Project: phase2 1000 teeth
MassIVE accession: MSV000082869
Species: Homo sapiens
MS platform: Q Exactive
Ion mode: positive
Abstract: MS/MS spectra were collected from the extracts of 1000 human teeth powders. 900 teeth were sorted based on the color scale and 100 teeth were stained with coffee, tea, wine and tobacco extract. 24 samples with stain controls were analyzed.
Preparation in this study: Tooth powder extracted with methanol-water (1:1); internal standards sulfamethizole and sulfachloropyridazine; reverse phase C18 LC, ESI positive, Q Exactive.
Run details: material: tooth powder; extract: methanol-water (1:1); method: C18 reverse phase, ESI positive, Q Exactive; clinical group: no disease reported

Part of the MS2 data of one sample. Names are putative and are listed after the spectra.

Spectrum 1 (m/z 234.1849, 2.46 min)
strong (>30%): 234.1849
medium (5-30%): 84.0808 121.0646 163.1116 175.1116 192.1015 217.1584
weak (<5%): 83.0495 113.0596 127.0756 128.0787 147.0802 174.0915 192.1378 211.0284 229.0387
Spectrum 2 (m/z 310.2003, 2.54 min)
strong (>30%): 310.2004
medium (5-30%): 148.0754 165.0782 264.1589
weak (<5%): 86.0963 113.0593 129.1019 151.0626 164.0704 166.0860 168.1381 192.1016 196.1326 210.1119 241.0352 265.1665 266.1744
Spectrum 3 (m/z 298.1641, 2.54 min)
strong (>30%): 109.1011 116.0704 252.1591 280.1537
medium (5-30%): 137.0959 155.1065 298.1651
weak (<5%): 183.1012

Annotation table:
1 (234.1849): C15H24NO+; most likely C15H23NO as [M+H]+. No structure assigned.
Fragment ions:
- 84.0808 C5H10N+ (C10H14O lost)
- 121.0646 C8H9O+ (C7H15N lost)
- 147.0802 C10H11O+ (C5H13N lost)
- 163.1116 C11H15O+ (C4H9N lost)
- 175.1116 C12H15O+ (C3H9N lost)
- 192.1378 C12H18NO+ (C3H6 lost)
- 217.1584 C15H21O+ (NH3 lost)
- 234.1849 C15H24NO+ precursor
2 (310.2003): Composition C17H28NO4+; not identified further.
Structure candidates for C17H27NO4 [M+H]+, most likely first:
- 2-(2-butoxyethoxy)ethyl 4-(dimethylamino)benzoate, CCCCOCCOCCOC(=O)c1ccc(N(C)C)cc1: 0.31
- other: 0.69
Fragment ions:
- 148.0754 C9H10NO+ (C8H18O3 lost)
- 164.0704 C9H10NO2+ (C8H18O2 lost)
- 165.0782 C9H11NO2+•
- 166.0860 C9H12NO2+ (C8H16O2 lost)
- 192.1016 C11H14NO2+ (C6H14O2 lost)
- 210.1119 C11H16NO3+ (C6H12O lost)
- 264.1589 C15H22NO3+ (C2H6O lost)
- 265.1665 C15H23NO3+•
- 266.1744 C15H24NO3+ (C2H4O lost)
- 310.2004 C17H28NO4+ precursor
3 (298.1641): C15H24NO5+; most likely C15H23NO5 as [M+H]+. No structure assigned.
Structure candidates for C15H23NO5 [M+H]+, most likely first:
- CC1(C(=O)N2CCCC2C(=O)O)CCC(C(=O)O)C1(C)C: 0.15
- CC1(C(=O)O)CCC(C(=O)N2CCCC2C(=O)O)C1(C)C (in silico): 0.13
- other: 0.72
Fragment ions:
- 109.1011 C8H13+ (C7H11NO5 lost)
- 116.0704 C5H10NO2+ (C10H14O3 lost)
- 137.0959 C9H13O+ (C6H11NO4 lost)
- 155.1065 C9H15O2+ (C6H9NO3 lost)
- 252.1591 C14H22NO3+ (CH2O2 lost)
- 280.1537 C15H22NO4+ (H2O lost)
- 298.1651 C15H24NO5+ precursor
